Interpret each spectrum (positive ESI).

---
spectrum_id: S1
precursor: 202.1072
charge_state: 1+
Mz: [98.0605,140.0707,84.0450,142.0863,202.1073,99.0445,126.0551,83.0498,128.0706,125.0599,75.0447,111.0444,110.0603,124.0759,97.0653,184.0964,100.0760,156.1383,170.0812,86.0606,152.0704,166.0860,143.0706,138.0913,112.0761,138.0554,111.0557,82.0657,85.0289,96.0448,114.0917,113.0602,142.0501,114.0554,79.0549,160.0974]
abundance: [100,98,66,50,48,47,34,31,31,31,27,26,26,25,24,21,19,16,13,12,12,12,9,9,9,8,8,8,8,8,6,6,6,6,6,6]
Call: Ion formula C9H16NO4+; adduct and structure open. Confidence 1.00. Retention time: 1.4 min.
Peak formulas, by exact mass: 75.0447: C3H7O2+; 79.0549: C6H7+; 82.0657: C5H8N+; 83.0498: C5H7O+; 84.0450: C4H6NO+; 85.0289: C4H5O2+; 86.0606: C4H8NO+; 96.0448: C5H6NO+; 97.0653: C6H9O+; 98.0605: C5H8NO+; 99.0445: C5H7O2+; 100.0760: C5H10NO+; 110.0603: C6H8NO+; 111.0444: C6H7O2+; 112.0761: C6H10NO+; 113.0602: C6H9O2+; 114.0554: C5H8NO2+; 114.0917: C6H12NO+; 124.0759: C7H10NO+; 125.0599: C7H9O2+; 126.0551: C6H8NO2+; 128.0706: C6H10NO2+; 138.0554: C7H8NO2+; 138.0913: C8H12NO+; 140.0707: C7H10NO2+; 142.0501: C6H8NO3+; 142.0863: C7H12NO2+; 143.0706: C7H11O3+; 152.0704: C8H10NO2+; 160.0974: C7H14NO3+; 166.0860: C9H12NO2+; 170.0812: C8H12NO3+; 184.0964: C9H14NO3+; 202.1073: C9H16NO4+ precursor

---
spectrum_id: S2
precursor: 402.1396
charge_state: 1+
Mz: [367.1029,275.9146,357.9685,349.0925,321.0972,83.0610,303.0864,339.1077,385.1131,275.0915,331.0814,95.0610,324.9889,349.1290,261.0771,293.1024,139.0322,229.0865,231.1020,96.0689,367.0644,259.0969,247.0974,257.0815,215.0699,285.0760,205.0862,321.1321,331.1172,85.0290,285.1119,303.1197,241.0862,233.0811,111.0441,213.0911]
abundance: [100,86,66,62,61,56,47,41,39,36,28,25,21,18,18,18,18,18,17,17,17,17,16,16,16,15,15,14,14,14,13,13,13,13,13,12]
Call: Ion C17H24NO10+, likely [M+NH4]+ of C17H20O10; structure open. Confidence 0.94. Retention time: 1.6 min.
Peak formulas, by exact mass: 85.0290: C4H5O2+; 111.0441: C6H7O2+; 205.0862: C12H13O3+; 213.0911: C14H13O2+; 215.0699: C13H11O3+; 229.0865: C14H13O3+; 231.1020: C14H15O3+; 233.0811: C13H13O4+; 241.0862: C15H13O3+; 247.0974: C14H15O4+; 257.0815: C15H13O4+; 259.0969: C15H15O4+; 261.0771: C14H13O5+; 275.0915: C15H15O5+; 285.0760: C16H13O5+; 293.1024: C15H17O6+; 303.0864: C16H15O6+; 321.0972: C16H17O7+; 331.0814: C17H15O7+; 339.1077: C16H19O8+; 349.0925: C17H17O8+; 367.1029: C17H19O9+; 385.1131: C17H21O10+

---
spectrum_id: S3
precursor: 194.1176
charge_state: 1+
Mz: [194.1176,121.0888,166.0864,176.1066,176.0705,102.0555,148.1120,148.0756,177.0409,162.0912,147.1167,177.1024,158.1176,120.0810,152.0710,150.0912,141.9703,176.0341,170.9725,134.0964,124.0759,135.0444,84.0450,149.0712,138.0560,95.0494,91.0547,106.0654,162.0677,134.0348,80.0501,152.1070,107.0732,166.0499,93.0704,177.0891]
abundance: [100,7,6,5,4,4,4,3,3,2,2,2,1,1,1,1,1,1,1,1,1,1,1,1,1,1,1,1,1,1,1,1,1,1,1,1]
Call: Ion formula C11H16NO2+; adduct and structure open. Confidence 1.00. Retention time: 1.8 min.
Peak formulas, by exact mass: 80.0501: C5H6N+; 84.0450: C4H6NO+; 91.0547: C7H7+; 93.0704: C7H9+; 95.0494: C6H7O+; 102.0555: C4H8NO2+; 106.0654: C7H8N+; 120.0810: C8H10N+; 124.0759: C7H10NO+; 134.0964: C9H12N+; 135.0444: C8H7O2+; 138.0560: C7H8NO2+; 148.0756: C9H10NO+; 148.1120: C10H14N+; 150.0912: C9H12NO+; 152.0710: C8H10NO2+; 152.1070: C9H14NO+; 162.0912: C10H12NO+; 166.0864: C9H12NO2+; 176.1066: C11H14NO+; 194.1176: C11H16NO2+ precursor

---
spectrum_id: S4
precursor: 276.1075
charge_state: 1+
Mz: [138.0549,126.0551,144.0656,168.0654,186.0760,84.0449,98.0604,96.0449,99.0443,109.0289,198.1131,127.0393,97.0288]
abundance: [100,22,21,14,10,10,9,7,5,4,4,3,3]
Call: Ion formula C11H18NO7+; adduct and structure open. Likely class: Organooxygen compounds. Confidence 1.00. Retention time: 1.4 min.
Peak formulas, by exact mass: 84.0449: C4H6NO+; 96.0449: C5H6NO+; 98.0604: C5H8NO+; 99.0443: C5H7O2+; 109.0289: C6H5O2+; 126.0551: C6H8NO2+; 138.0549: C7H8NO2+; 144.0656: C6H10NO3+; 168.0654: C8H10NO3+; 186.0760: C8H12NO4+; 198.1131: C10H16NO3+

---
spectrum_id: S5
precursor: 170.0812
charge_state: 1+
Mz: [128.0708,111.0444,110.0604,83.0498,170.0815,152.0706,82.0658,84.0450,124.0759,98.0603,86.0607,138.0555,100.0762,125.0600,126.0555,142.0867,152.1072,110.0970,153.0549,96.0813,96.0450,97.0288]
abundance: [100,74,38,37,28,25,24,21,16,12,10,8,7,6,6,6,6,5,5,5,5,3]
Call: Ion formula C8H12NO3+; adduct and structure open. Confidence 1.00. Retention time: 1.4 min.
Peak formulas, by exact mass: 82.0658: C5H8N+; 83.0498: C5H7O+; 84.0450: C4H6NO+; 86.0607: C4H8NO+; 96.0450: C5H6NO+; 96.0813: C6H10N+; 98.0603: C5H8NO+; 100.0762: C5H10NO+; 110.0604: C6H8NO+; 111.0444: C6H7O2+; 124.0759: C7H10NO+; 125.0600: C7H9O2+; 126.0555: C6H8NO2+; 128.0708: C6H10NO2+; 138.0555: C7H8NO2+; 142.0867: C7H12NO2+; 152.0706: C8H10NO2+; 153.0549: C8H9O3+; 170.0815: C8H12NO3+ precursor

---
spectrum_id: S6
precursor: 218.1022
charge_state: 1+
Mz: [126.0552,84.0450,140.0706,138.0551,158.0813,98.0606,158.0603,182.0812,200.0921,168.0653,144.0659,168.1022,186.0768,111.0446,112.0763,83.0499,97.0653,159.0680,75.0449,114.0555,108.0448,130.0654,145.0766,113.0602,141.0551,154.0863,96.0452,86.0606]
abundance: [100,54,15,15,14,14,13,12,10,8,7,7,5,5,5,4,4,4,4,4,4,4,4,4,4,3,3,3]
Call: Ion formula C9H16NO5+; adduct and structure open. Confidence 1.00. Retention time: 1.5 min.
Peak formulas, by exact mass: 75.0449: C3H7O2+; 83.0499: C5H7O+; 84.0450: C4H6NO+; 97.0653: C6H9O+; 98.0606: C5H8NO+; 108.0448: C6H6NO+; 111.0446: C6H7O2+; 112.0763: C6H10NO+; 114.0555: C5H8NO2+; 126.0552: C6H8NO2+; 138.0551: C7H8NO2+; 140.0706: C7H10NO2+; 144.0659: C6H10NO3+; 158.0813: C7H12NO3+; 168.0653: C8H10NO3+; 182.0812: C9H12NO3+; 186.0768: C8H12NO4+; 200.0921: C9H14NO4+

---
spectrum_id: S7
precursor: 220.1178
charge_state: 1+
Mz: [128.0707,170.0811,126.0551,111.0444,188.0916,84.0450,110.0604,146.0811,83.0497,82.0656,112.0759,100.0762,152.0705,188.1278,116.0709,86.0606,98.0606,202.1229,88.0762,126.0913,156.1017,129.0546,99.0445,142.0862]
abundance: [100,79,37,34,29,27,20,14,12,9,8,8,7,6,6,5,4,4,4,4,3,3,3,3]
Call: Ion C9H18NO5+, likely [M+H]+ of C9H17NO5; structure open. Likely class: Organooxygen compounds. Confidence 0.99. Retention time: 1.2 min.
Peak formulas, by exact mass: 82.0656: C5H8N+; 83.0497: C5H7O+; 84.0450: C4H6NO+; 86.0606: C4H8NO+; 88.0762: C4H10NO+; 98.0606: C5H8NO+; 100.0762: C5H10NO+; 110.0604: C6H8NO+; 111.0444: C6H7O2+; 112.0759: C6H10NO+; 116.0709: C5H10NO2+; 126.0551: C6H8NO2+; 128.0707: C6H10NO2+; 146.0811: C6H12NO3+; 152.0705: C8H10NO2+; 170.0811: C8H12NO3+; 188.0916: C8H14NO4+

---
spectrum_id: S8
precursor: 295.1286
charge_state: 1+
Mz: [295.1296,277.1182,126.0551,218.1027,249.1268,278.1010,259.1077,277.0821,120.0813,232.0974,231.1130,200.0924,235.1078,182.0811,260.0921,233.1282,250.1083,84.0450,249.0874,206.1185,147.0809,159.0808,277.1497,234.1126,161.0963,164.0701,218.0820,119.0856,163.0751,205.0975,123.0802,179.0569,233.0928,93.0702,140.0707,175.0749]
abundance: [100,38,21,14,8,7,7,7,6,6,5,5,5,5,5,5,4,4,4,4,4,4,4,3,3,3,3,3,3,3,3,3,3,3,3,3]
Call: Ion formula C14H19N2O5+; adduct and structure open. Confidence 1.00. Retention time: 1.7 min.
Peak formulas, by exact mass: 84.0450: C4H6NO+; 93.0702: C7H9+; 119.0856: C9H11+; 120.0813: C8H10N+; 123.0802: C8H11O+; 126.0551: C6H8NO2+; 140.0707: C7H10NO2+; 147.0809: C10H11O+; 159.0808: C11H11O+; 161.0963: C11H13O+; 163.0751: C10H11O2+; 164.0701: C9H10NO2+; 175.0749: C11H11O2+; 182.0811: C9H12NO3+; 200.0924: C9H14NO4+; 205.0975: C11H13N2O2+; 206.1185: C12H16NO2+; 218.0820: C12H12NO3+; 218.1027: C9H16NO5+; 231.1130: C13H15N2O2+; 232.0974: C13H14NO3+; 233.0928: C12H13N2O3+; 233.1282: C13H17N2O2+; 234.1126: C13H16NO3+; 235.1078: C12H15N2O3+; 249.0874: C12H13N2O4+; 250.1083: C13H16NO4+; 259.1077: C14H15N2O3+; 260.0921: C14H14NO4+; 277.1182: C14H17N2O4+; 295.1296: C14H19N2O5+ precursor

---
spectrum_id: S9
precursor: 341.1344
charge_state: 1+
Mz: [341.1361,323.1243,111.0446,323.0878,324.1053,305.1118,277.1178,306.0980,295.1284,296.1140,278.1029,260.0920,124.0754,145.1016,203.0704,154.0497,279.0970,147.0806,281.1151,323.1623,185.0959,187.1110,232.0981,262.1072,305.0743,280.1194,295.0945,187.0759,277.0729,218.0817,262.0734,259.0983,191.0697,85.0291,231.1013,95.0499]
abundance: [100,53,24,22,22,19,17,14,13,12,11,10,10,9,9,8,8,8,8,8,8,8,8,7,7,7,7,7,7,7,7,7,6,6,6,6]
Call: Ion formula C15H21N2O7+; adduct and structure open. Confidence 0.99. Retention time: 1.2 min.
Peak formulas, by exact mass: 85.0291: C4H5O2+; 95.0499: C6H7O+; 111.0446: C6H7O2+; 124.0754: C7H10NO+; 147.0806: C10H11O+; 154.0497: C7H8NO3+; 185.0959: C13H13O+; 187.0759: C12H11O2+; 203.0704: C12H11O3+; 218.0817: C12H12NO3+; 231.1013: C14H15O3+; 232.0981: C13H14NO3+; 260.0920: C14H14NO4+; 262.1072: C14H16NO4+; 278.1029: C14H16NO5+; 280.1194: C14H18NO5+; 296.1140: C14H18NO6+; 306.0980: C15H16NO6+; 323.1243: C15H19N2O6+; 341.1361: C15H21N2O7+ precursor

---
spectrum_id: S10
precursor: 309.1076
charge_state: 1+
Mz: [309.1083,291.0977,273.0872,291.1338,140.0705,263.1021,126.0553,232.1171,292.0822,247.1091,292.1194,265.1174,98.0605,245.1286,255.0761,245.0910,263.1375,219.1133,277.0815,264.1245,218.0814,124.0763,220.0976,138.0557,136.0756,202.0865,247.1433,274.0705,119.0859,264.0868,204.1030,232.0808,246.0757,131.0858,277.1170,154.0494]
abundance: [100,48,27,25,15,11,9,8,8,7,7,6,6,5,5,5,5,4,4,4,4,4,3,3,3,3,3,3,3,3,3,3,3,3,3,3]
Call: Ion formula C14H17N2O6+; adduct and structure open. Confidence 1.00. Retention time: 1.4 min.
Peak formulas, by exact mass: 98.0605: C5H8NO+; 119.0859: C9H11+; 124.0763: C7H10NO+; 126.0553: C6H8NO2+; 131.0858: C10H11+; 136.0756: C8H10NO+; 138.0557: C7H8NO2+; 140.0705: C7H10NO2+; 154.0494: C7H8NO3+; 202.0865: C12H12NO2+; 204.1030: C12H14NO2+; 218.0814: C12H12NO3+; 219.1133: C12H15N2O2+; 220.0976: C12H14NO3+; 247.1091: C13H15N2O3+; 264.0868: C13H14NO5+; 273.0872: C14H13N2O4+; 291.0977: C14H15N2O5+; 292.0822: C14H14NO6+; 309.1083: C14H17N2O6+ precursor

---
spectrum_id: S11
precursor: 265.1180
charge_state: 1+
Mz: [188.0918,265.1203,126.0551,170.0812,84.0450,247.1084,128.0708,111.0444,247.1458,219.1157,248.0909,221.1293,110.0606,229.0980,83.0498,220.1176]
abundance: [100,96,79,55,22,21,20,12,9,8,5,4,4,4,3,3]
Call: Ion formula C13H17N2O4+; adduct and structure open. Confidence 0.96. Retention time: 1.5 min.
Peak formulas, by exact mass: 84.0450: C4H6NO+; 111.0444: C6H7O2+; 126.0551: C6H8NO2+; 128.0708: C6H10NO2+; 170.0812: C8H12NO3+; 188.0918: C8H14NO4+; 221.1293: C12H17N2O2+; 247.1084: C13H15N2O3+; 265.1203: C13H17N2O4+ precursor

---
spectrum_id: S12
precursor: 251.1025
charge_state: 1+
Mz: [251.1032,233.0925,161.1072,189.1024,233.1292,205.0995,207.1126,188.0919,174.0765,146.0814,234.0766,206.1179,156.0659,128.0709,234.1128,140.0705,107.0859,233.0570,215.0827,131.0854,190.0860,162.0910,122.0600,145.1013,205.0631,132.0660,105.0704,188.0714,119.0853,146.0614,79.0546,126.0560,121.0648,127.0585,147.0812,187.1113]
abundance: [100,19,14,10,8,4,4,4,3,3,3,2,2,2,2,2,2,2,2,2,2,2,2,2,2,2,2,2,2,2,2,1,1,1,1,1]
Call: Ion formula C12H15N2O4+; adduct and structure open. Confidence 0.99. Retention time: 1.5 min.
Peak formulas, by exact mass: 79.0546: C6H7+; 105.0704: C8H9+; 107.0859: C8H11+; 119.0853: C9H11+; 121.0648: C8H9O+; 122.0600: C7H8NO+; 126.0560: C6H8NO2+; 128.0709: C6H10NO2+; 131.0854: C10H11+; 132.0660: C5H10NO3+; 140.0705: C7H10NO2+; 146.0614: C9H8NO+; 146.0814: C6H12NO3+; 147.0812: C10H11O+; 156.0659: C7H10NO3+; 161.1072: C10H13N2+; 162.0910: C10H12NO+; 174.0765: C7H12NO4+; 188.0714: C11H10NO2+; 189.1024: C11H13N2O+; 190.0860: C11H12NO2+; 207.1126: C11H15N2O2+; 215.0827: C12H11N2O2+; 233.0925: C12H13N2O3+; 234.0766: C12H12NO4+; 251.1032: C12H15N2O4+ precursor

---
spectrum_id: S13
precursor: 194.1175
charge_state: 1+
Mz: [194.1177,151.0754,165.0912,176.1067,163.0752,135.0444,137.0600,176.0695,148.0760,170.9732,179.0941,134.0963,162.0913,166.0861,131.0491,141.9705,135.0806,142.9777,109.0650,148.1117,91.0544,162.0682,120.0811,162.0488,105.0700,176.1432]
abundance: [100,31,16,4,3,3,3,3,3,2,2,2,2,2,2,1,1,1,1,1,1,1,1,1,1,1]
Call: Ion C11H16NO2+, likely [M+H]+ of C11H15NO2; structure open. Likely class: Tetrahydroisoquinolines. Confidence 0.95. Retention time: 1.3 min.
Structure candidates for C11H15NO2 [M+H]+, most likely first: 0.22 7-methoxy-2-methyl-3,4-dihydro-1H-isoquinolin-6-ol, COc1cc2c(cc1O)CCN(C)C2; 0.15 Corypalline, COc1cc2c(cc1O)CN(C)CC2; 0.06 5-methoxy-2-methyl-3,4-dihydro-1H-isoquinolin-7-ol, COc1cc(O)cc2c1CCN(C)C2; 0.04 n-methylsalsolinol, CC1c2cc(O)c(O)cc2CCN1C; 0.53 something else
Peak formulas, by exact mass: 131.0491: C9H7O+; 134.0963: C9H12N+; 135.0444: C8H7O2+; 135.0806: C9H11O+; 137.0600: C8H9O2+; 148.0760: C9H10NO+; 151.0754: C9H11O2+; 162.0913: C10H12NO+; 163.0752: C10H11O2+; 165.0912: C10H13O2+; 166.0861: C9H12NO2+; 176.1067: C11H14NO+; 194.1177: C11H16NO2+ precursor

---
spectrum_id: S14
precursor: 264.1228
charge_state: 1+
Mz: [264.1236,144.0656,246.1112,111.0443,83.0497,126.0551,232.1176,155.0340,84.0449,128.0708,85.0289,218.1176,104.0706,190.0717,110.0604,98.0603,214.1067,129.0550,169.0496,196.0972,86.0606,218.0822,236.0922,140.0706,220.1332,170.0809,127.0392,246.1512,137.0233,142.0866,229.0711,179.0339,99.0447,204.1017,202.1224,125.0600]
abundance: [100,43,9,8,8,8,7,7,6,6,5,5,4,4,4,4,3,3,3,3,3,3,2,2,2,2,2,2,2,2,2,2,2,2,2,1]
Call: Ion formula C14H18NO4+; adduct and structure open. Confidence 1.00. Retention time: 1.2 min.
Peak formulas, by exact mass: 83.0497: C5H7O+; 84.0449: C4H6NO+; 85.0289: C4H5O2+; 86.0606: C4H8NO+; 98.0603: C5H8NO+; 104.0706: C4H10NO2+; 110.0604: C6H8NO+; 111.0443: C6H7O2+; 126.0551: C6H8NO2+; 127.0392: C6H7O3+; 128.0708: C6H10NO2+; 129.0550: C6H9O3+; 137.0233: C7H5O3+; 140.0706: C7H10NO2+; 142.0866: C7H12NO2+; 144.0656: C6H10NO3+; 155.0340: C7H7O4+; 169.0496: C8H9O4+; 170.0809: C8H12NO3+; 196.0972: C10H14NO3+; 218.0822: C12H12NO3+; 218.1176: C13H16NO2+; 220.1332: C13H18NO2+; 236.0922: C12H14NO4+; 264.1236: C14H18NO4+ precursor

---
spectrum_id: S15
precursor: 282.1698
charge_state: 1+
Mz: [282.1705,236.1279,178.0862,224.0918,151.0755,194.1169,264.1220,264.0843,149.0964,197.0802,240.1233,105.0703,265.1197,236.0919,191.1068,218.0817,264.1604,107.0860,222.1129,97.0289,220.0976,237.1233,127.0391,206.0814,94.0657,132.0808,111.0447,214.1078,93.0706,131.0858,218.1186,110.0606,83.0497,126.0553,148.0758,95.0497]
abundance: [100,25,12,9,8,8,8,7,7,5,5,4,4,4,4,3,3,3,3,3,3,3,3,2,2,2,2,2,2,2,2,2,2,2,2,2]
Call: Ion formula C15H24NO4+; adduct and structure open. Confidence 1.00. Retention time: 1.6 min.
Peak formulas, by exact mass: 83.0497: C5H7O+; 93.0706: C7H9+; 94.0657: C6H8N+; 95.0497: C6H7O+; 97.0289: C5H5O2+; 105.0703: C8H9+; 107.0860: C8H11+; 110.0606: C6H8NO+; 111.0447: C6H7O2+; 126.0553: C6H8NO2+; 127.0391: C6H7O3+; 131.0858: C10H11+; 132.0808: C9H10N+; 148.0758: C9H10NO+; 149.0964: C10H13O+; 151.0755: C9H11O2+; 178.0862: C10H12NO2+; 191.1068: C12H15O2+; 214.1078: C10H16NO4+; 218.1186: C13H16NO2+; 220.0976: C12H14NO3+; 222.1129: C12H16NO3+; 224.0918: C11H14NO4+; 236.1279: C13H18NO3+; 240.1233: C12H18NO4+; 264.1604: C15H22NO3+; 282.1705: C15H24NO4+ precursor

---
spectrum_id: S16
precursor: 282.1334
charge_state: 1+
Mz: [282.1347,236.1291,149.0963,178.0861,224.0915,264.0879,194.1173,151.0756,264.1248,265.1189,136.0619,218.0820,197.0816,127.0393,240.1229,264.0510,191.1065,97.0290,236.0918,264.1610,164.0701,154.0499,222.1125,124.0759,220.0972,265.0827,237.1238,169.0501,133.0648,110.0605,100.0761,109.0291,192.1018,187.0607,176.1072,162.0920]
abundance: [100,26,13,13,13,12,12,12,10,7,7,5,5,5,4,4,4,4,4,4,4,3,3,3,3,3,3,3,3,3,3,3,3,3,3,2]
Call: Ion C14H20NO5+, likely [M+H]+ of C14H19NO5; structure open. Confidence 0.93. Retention time: 1.3 min.
Structure candidates for C14H19NO5 [M+H]+, most likely first: 0.16 CC(=O)CC(C)NC(Cc1ccc(O)c(O)c1)C(=O)O; 0.84 something else
Peak formulas, by exact mass: 97.0290: C5H5O2+; 100.0761: C5H10NO+; 109.0291: C6H5O2+; 110.0605: C6H8NO+; 124.0759: C7H10NO+; 127.0393: C6H7O3+; 133.0648: C9H9O+; 149.0963: C10H13O+; 151.0756: C9H11O2+; 154.0499: C7H8NO3+; 162.0920: C10H12NO+; 164.0701: C9H10NO2+; 169.0501: C8H9O4+; 176.1072: C11H14NO+; 178.0861: C10H12NO2+; 187.0607: C8H11O5+; 191.1065: C12H15O2+; 192.1018: C11H14NO2+; 194.1173: C11H16NO2+; 197.0816: C10H13O4+; 218.0820: C12H12NO3+; 220.0972: C12H14NO3+; 222.1125: C12H16NO3+; 224.0915: C11H14NO4+; 236.0918: C12H14NO4+; 236.1291: C13H18NO3+; 240.1229: C12H18NO4+; 282.1347: C14H20NO5+ precursor

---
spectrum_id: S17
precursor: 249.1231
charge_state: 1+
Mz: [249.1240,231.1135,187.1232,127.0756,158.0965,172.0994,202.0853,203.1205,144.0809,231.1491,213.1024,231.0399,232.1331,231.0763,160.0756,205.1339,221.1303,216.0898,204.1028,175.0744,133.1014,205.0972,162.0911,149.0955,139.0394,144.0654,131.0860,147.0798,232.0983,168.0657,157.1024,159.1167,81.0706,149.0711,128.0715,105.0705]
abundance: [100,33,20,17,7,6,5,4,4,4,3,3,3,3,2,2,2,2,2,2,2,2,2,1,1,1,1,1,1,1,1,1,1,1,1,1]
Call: Ion formula C13H17N2O3+; adduct and structure open. Confidence 1.00. Retention time: 1.6 min.
Peak formulas, by exact mass: 127.0756: C7H11O2+; 131.0860: C10H11+; 139.0394: C7H7O3+; 144.0654: C6H10NO3+; 144.0809: C10H10N+; 149.0955: C10H13O+; 158.0965: C11H12N+; 160.0756: C10H10NO+; 162.0911: C10H12NO+; 172.0994: C11H12N2+•; 187.1232: C12H15N2+; 204.1028: C12H14NO2+; 205.0972: C11H13N2O2+; 205.1339: C12H17N2O+; 213.1024: C13H13N2O+; 231.1135: C13H15N2O2+; 249.1240: C13H17N2O3+ precursor

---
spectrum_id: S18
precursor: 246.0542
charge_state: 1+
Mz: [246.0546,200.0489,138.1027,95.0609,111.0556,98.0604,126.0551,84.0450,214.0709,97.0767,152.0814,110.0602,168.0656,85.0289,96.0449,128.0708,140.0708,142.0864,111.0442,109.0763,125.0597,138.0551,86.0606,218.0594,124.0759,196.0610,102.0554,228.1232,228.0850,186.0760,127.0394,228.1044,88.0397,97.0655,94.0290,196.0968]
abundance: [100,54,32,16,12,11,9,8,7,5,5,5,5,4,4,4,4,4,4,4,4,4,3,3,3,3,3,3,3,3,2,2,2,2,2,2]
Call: Tentative composition C8H12N3O4S+. Confidence 0.89. Retention time: 1.3 min.
Peak formulas, by exact mass: 84.0450: C4H6NO+; 85.0289: C4H5O2+; 86.0606: C4H8NO+; 88.0397: C3H6NO2+; 95.0609: C5H7N2+; 96.0449: C5H6NO+; 97.0767: C5H9N2+; 98.0604: C5H8NO+; 102.0554: C4H8NO2+; 109.0763: C6H9N2+; 110.0602: C6H8NO+; 111.0442: C6H7O2+; 111.0556: C5H7N2O+; 124.0759: C7H10NO+; 125.0597: C7H9O2+; 126.0551: C6H8NO2+; 127.0394: C6H7O3+; 128.0708: C6H10NO2+; 138.0551: C7H8NO2+; 138.1027: C7H12N3+; 140.0708: C7H10NO2+; 142.0864: C7H12NO2+; 152.0814: C7H10N3O+; 168.0656: C8H10NO3+; 186.0760: C8H12NO4+; 200.0489: C7H10N3O2S+; 218.0594: C7H12N3O3S+; 246.0546: C8H12N3O4S+ precursor

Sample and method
Source given for the study: environmental samples
Instrument: Q Exactive
Preparation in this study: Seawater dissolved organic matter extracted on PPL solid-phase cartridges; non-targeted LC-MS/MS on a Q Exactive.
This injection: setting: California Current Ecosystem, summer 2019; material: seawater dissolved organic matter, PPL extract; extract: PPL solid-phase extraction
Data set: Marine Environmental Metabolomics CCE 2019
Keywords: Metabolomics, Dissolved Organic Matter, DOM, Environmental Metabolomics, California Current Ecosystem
